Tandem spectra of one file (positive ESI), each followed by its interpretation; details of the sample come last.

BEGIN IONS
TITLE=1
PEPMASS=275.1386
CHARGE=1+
183.092 25 C12H11N2+ (C3H8O3 lost)
225.102 23 C14H13N2O+ (CH6O2 lost)
243.113 100 C14H15N2O2+ (CH4O lost)
275.139 3 precursor
END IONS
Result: C15H19N2O3+; most likely C15H18N2O3 as [M+H]+. No structure assigned. Elutes at 6.4 min.

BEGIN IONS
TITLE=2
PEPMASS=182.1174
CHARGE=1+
84.081 2 C5H10N+ (C5H6O2 lost)
86.097 3 C5H12N+ (C5H4O2 lost)
117.058 3
122.096 5 C8H12N+ (C2H4O2 lost)
136.076 2
136.112 58 C9H14N+ (CH2O2 lost)
138.092 2
154.142 4
164.070 2
164.107 32 C10H14NO+ (H2O lost)
182.118 100 precursor
END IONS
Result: C10H16NO2+; most likely C10H15NO2 as [M+H]+. No structure assigned. Elutes at 6.5 min.

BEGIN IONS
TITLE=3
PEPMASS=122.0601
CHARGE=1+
53.039 5 C4H5+ (C3H3NO lost)
94.066 61 C6H8N+ (CO lost)
95.050 16 C6H7O+ (HCN lost)
104.050 11 C7H6N+ (H2O lost)
105.045 2
122.060 100 precursor
END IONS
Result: C7H8NO+; most likely C7H7NO as [M+H]+. No structure assigned. Likely class: Benzene and substituted derivatives. Elutes at 6.5 min.
Ranked candidates for C7H7NO [M+H]+: Formanilide, O=CNc1ccccc1: 0.42; 4-Aminobenzaldehyde, Nc1ccc(C=O)cc1: 0.12; not listed: 0.46

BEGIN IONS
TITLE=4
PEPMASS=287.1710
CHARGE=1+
62.061 8 C2H8NO+
70.066 9 C4H8N+
86.061 7 C4H8NO+
86.097 11 C5H12N+
99.081 12 C6H11O+
105.070 5 C8H9+
128.082 19 C5H10N3O+
130.051 8 C5H8NO3+
156.077 17 C6H10N3O2+
158.118 5 C8H16NO2+
174.087 100 C6H12N3O3+
181.134 22 C10H17N2O+
182.118 5 C10H16NO2+
227.139 47 C11H19N2O3+ (CH4N2O lost)
228.122 10
269.162 7 C12H21N4O3+ (H2O lost)
269.221 22
287.173 51 precursor
END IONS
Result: C12H23N4O4+; most likely C12H22N4O4 as [M+H]+. No structure assigned. Likely class: Carboxylic acids and derivatives. Elutes at 6.4 min.

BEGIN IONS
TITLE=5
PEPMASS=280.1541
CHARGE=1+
60.082 13 C3H10N+ protonated trimethylamine
85.029 100 C4H5O2+ acylcarnitine marker
91.055 6 C7H7+ benzyl/tropylium
221.081 10 C12H13O4+ (C3H9N lost)
280.154 24 precursor
END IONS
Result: Putatively Phenylacetyl-carnitine (C15H22NO4, [M]+): C[N+](C)(C)CC(CC(=O)O)OC(=O)Cc1ccccc1. Elutes at 6.3 min.

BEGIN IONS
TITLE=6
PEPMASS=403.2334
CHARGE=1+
84.045 12 C4H6NO+
86.097 4
130.065 13 C9H8N+
144.081 4
169.134 11 C9H17N2O+
170.060 26 C11H8NO+
187.123 100 C12H15N2+
199.108 5 C9H15N2O3+
255.149 4
272.160 21
358.177 3
END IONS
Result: C21H31N4O4+; most likely C21H30N4O4 as [M+H]+. No structure assigned. Likely class: Carboxylic acids and derivatives. Elutes at 6.4 min.
Ranked candidates for C21H30N4O4 [M+H]+: CC(C)CC(NC(=O)C(Cc1c[nH]c2ccccc12)N(C)C)C(=O)NCC(=O)O (in silico): 0.12; not listed: 0.88

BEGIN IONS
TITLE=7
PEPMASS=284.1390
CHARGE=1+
221.107 3
223.123 7 C15H15N2+ (CH3NO2 lost)
237.102 16 C15H13N2O+ (CH5NO lost)
249.102 68 C16H13N2O+ (H2O + NH3 lost)
266.129 10 C16H16N3O+ (H2O lost)
267.113 100 C16H15N2O2+ (NH3 lost)
284.139 38 precursor
END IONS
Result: C16H18N3O2+; most likely C16H17N3O2 as [M+H]+. No structure assigned. Elutes at 6.4 min.

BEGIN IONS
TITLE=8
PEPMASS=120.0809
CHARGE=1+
65.039 13 C5H5+ (C3H5N lost)
91.055 2
92.050 77 C6H6N+ (C2H4 lost)
93.070 6 C7H9+ (HCN lost)
97.008 3
103.055 21 C8H7+ (NH3 lost)
120.081 100 precursor
END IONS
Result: Composition C8H10N+; not identified further. Elutes at 6.4 min.

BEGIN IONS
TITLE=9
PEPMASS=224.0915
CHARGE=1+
121.065 61 C8H9O+
164.071 100 C9H10NO2+ (C2H4O2 lost)
206.081 9 C11H12NO3+ (H2O lost)
224.093 5 precursor
END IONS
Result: Composition C11H14NO4+; not identified further. Likely class: Phenols. Elutes at 6.5 min.

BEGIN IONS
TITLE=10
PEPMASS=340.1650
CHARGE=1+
70.066 11 C4H8N+
72.081 3
84.081 5 C5H10N+
86.097 7 C5H12N+
98.097 3
114.092 3
140.143 4
150.077 4
167.154 9
190.110 9
195.150 3
207.113 31 C11H15N2O2+
208.121 100 C11H16N2O2+•
227.140 3
322.154 6
340.165 91 precursor
END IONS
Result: C19H22N3O3+ fits the precursor and fragments; [M+H]+ of C19H21N3O3. Structure not assigned. Elutes at 6.4 min.

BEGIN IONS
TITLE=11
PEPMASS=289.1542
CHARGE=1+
70.066 14 C4H8N+
84.081 51 C5H10N+
85.085 11
86.097 93 C5H12N+
114.092 5 C6H12NO+
159.044 7 C10H7O2+
186.055 10 C11H8NO2+
187.039 5 C11H7O3+
188.071 4
192.102 13 C11H14NO2+ (C5H7NO lost)
204.065 6 C11H10NO3+ (C5H11N lost)
216.066 13 C12H10NO3+ (C4H11N lost)
229.097 4 C13H13N2O2+ (C3H8O lost)
243.115 4
271.106 8
271.144 9 C16H19N2O2+ (H2O lost)
272.128 44
289.154 100 precursor
END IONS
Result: Composition C16H21N2O3+; not identified further. Elutes at 6.5 min.

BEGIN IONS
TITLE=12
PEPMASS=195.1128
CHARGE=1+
123.092 18 C7H11N2+ (C3H4O2 lost)
149.107 100 C9H13N2+ (CH2O2 lost)
177.102 81 C10H13N2O+ (H2O lost)
195.113 96 precursor
END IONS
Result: Composition C10H15N2O2+; not identified further. Elutes at 6.4 min.
Ranked candidates for C10H14N2O2 [M+H]+: 3-ethyl-4-(1H-imidazol-5-ylmethyl)oxolan-2-one, CCC1C(=O)OCC1Cc1cnc[nH]1: 0.11; Laccarin, CC(O)=C1C(O)=NC2C1=NCCC2C: 0.07; 3-(4,5,6,7-tetrahydro-1H-benzimidazol-2-yl)propanoic acid, O=C(O)CCc1nc2c([nH]1)CCCC2: 0.04; not listed: 0.78

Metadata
Organism or sample type: Caenorhabditis elegans
Mass spectrometer: Q Exactive HF
Preparation in this study: Methanol extraction of lyophilized worm pellets or spent medium; Vanquish UHPLC, Hypersil GOLD C18, water-acetonitrile with 0.1% formic acid; Q Exactive HF, positive mode, MS2 acquisition.
Genotype: wild type (N2)
Method: MS2 acquisition: top5
Material: spent medium (exo-metabolome)
Data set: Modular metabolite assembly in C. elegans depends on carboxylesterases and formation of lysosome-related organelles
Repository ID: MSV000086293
